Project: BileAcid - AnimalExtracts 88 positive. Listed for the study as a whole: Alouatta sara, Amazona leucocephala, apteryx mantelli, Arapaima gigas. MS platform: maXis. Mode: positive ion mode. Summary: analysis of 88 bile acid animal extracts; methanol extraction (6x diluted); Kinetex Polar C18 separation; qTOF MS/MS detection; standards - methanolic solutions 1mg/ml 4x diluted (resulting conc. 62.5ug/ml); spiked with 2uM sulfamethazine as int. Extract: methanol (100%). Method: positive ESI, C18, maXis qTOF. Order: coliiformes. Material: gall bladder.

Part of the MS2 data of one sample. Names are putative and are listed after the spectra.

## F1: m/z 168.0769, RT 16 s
95.061: 100 C5H7N2+ (C2H3NO2 lost), 103.054: 30, 120.080: 24, 96.067: 10
109.065: 9, 121.085: 7, 137.965: 7, 168.075: 6 precursor
124.075: 5, 114.970: 5
## F2: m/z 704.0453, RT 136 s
644.011: 100 C19H19FN3O17S2+ (CH4N2O lost), 645.015: 13, 602.025: 10, 622.021: 7
647.014: 6 C19H20FN2O18S2+ (CH3N3 lost), 429.939: 5, 218.907: 5 C2FO7S2+, 476.120: 5
266.925: 4
## F3: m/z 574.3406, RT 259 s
491.335: 100 C29H47O6+ (H5NO2S lost), 253.193: 79, 492.334: 75 C25H50NO6S+ (C4H2O2 lost), 255.211: 62 C19H27+
502.300: 55 C29H44NO4S+ (H8O4 lost), 395.293: 54 C27H39O2+ (C2H13NO6S lost), 377.282: 51 C27H37O+ (C2H15NO7S lost), 238.076: 37 C19H10+•
271.205: 35 C19H27O+, 248.095: 27 C10H18NO4S+
## F4: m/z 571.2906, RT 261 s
491.334: 100 C27H48NaO6+ (SO3 lost), 492.338: 31, 473.323: 26 C27H46NaO5+ (H2O4S lost), 474.328: 8
493.339: 5
## F5: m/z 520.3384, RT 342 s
184.074: 100, 104.107: 25 C5H14NO+, 185.076: 12, 520.337: 7 precursor
337.288: 7 C25H37+ (CH14NO7P lost), 423.316: 5, 124.998: 5, 502.330: 4
290.930: 3, 308.005: 3
## F6: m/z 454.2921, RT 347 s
313.273: 100 C19H37O3+ (C2H8NO4P lost), 314.276: 19, 282.277: 18 C18H36NO+ (C3H9O6P lost), 283.282: 5
216.063: 4 C5H15NO6P+, 239.233: 4
## F7: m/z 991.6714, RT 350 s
496.339: 100, 497.343: 33, 184.073: 25 C5H15NO4P+, 104.107: 13 C5H14NO+
991.676: 6 precursor, 498.345: 6, 478.328: 6 C24H49NO6P+
## F8: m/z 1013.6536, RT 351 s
518.321: 100, 459.247: 41, 519.323: 28, 104.107: 21 C5H14NO+
460.253: 8, 520.329: 6, 496.334: 4, 1013.649: 4 precursor
## F9: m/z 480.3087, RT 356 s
339.290: 100 C21H39O3+ (C2H8NO4P lost), 340.291: 32, 308.293: 18 C20H38NO+ (C3H9O6P lost), 155.007: 9
135.117: 6 C10H15+, 216.061: 4, 109.099: 4, 121.104: 4
98.985: 3, 111.120: 3
## F10: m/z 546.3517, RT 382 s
487.280: 100 C23H45NaO7P+ (C3H9N lost), 341.303: 39 C21H41O3+, 104.106: 30 C5H14NO+, 546.353: 17 precursor
488.276: 16, 146.983: 15 C4H4O4P+, 461.264: 11, 195.002: 9
339.309: 8, 184.071: 7
## F11: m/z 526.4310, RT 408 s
133.086: 100, 327.202: 75 C14H31O8+ (C13H29N lost), 177.111: 18, 283.176: 17 C12H27O7+
375.171: 14, 319.111: 11, 184.074: 10, 239.147: 10
221.138: 10, 328.201: 7
## F12: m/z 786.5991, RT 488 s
184.074: 100 C5H15NO4P+, 393.298: 34 C24H41O4+, 413.265: 16 C19H42O7P+, 394.302: 8
414.274: 8, 185.077: 6
## F13: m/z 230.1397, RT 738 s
230.140: 100 precursor, 124.087: 46 C6H10N3+ (C6H6N2 lost), 148.087: 36 C8H10N3+ (C4H6N2 lost), 149.082: 25 C7H9N4+ (C5H7N lost)
107.061: 16, 189.113: 14 C10H13N4+ (C2H3N lost), 172.088: 6, 173.089: 4
190.114: 4, 190.096: 3

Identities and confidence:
F1 (168.0769): Best structure, with high confidence: Spinacine, O=C(O)C1Cc2[nH]cnc2CN1 (C7H9N3O2, [M+H]+). Likely class: Carboxylic acids and derivatives. Estimated probability 0.91.
Chance of each structure for C7H9N3O2 [M+H]+: 91% Spinacine, O=C(O)C1Cc2[nH]cnc2CN1; 9% none of these
F2 (704.0453): Formula C20H22FN5O18S2 ([M+H]+), rings plus double bonds: 12. No structure assigned.
F3 (574.3406): Ion C29H52NO8S+, likely [M+H]+ of C29H51NO8S; structure open. Likely class: Steroids and steroid derivatives. Estimated probability 0.96.
Chance of each structure for C29H51NO8S [M+H]+: 13% CC(CCC(O)C(C)C1CCC2C3C(O)CC4CC(O)CCC4(C)C3CC(O)C12C)C(=O)NCCS(=O)(=O)O (in silico); 87% none of these
F4 (571.2906): Ion C27H48NaO9S+, likely [M+Na]+ of C27H48O9S; structure open. Likely class: Steroids and steroid derivatives. Estimated probability 0.99.
Chance of each structure for C27H48O9S [M+Na]+: 30% 5beta-scymnol sulfate, CC(CCC(O)C(CO)COS(=O)(=O)O)C1CCC2C3C(O)CC4CC(O)CCC4(C)C3CC(O)C12C; 70% none of these
F5 (520.3384): Level 3: LPC 18:2 | C26H50NO7P | [M+H]+. Double-bond position and branching are not determined.
F6 (454.2921): [M+H]+ of LPE 16:0, C21H44NO7P (rule-based lipid annotation). The spectrum gives chain length, not branching or attachment site.
F7 (991.6714): Composition C48H101N2O14P2+; not identified further. Likely class: Glycerophospholipids.
F8 (1013.6536): Composition C48H100N2NaO14P2+; not identified further. Likely class: Glycerophospholipids. Estimated probability 0.99.
F9 (480.3087): lysophosphatidylethanolamine; LPE 18:1; C23H46NO7P; [M+H]+. Double-bond position and branching are not determined.
F10 (546.3517): [M+Na]+ of C26H54NO7P. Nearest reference: LPC 18:0; the fit is partial. The spectrum gives chain length, not branching or attachment site. Compound class: lysophosphatidylcholine.
F11 (526.4310): Ion C27H60NO8+, likely [M+NH4]+ of C27H56O8; structure open. Likely class: Organooxygen compounds.
Chance of each structure for C27H56O8 [M+NH4]+: 17% CCCCCCCCCCCCCOCCOCCOCCOCCOCCOCCOCCO; 9% CCCCCCCCCCCC(C)OCCOCCOCCOCCOCCOCCOCCO (in silico); 74% none of these
F12 (786.5991): [M+H]+ of PC 36:2, C44H84NO8P (rule-based lipid annotation). Sum composition; the individual chains are not resolved.
F13 (230.1397): Composition C12H16N5+; not identified further. Likely class: Diazines.
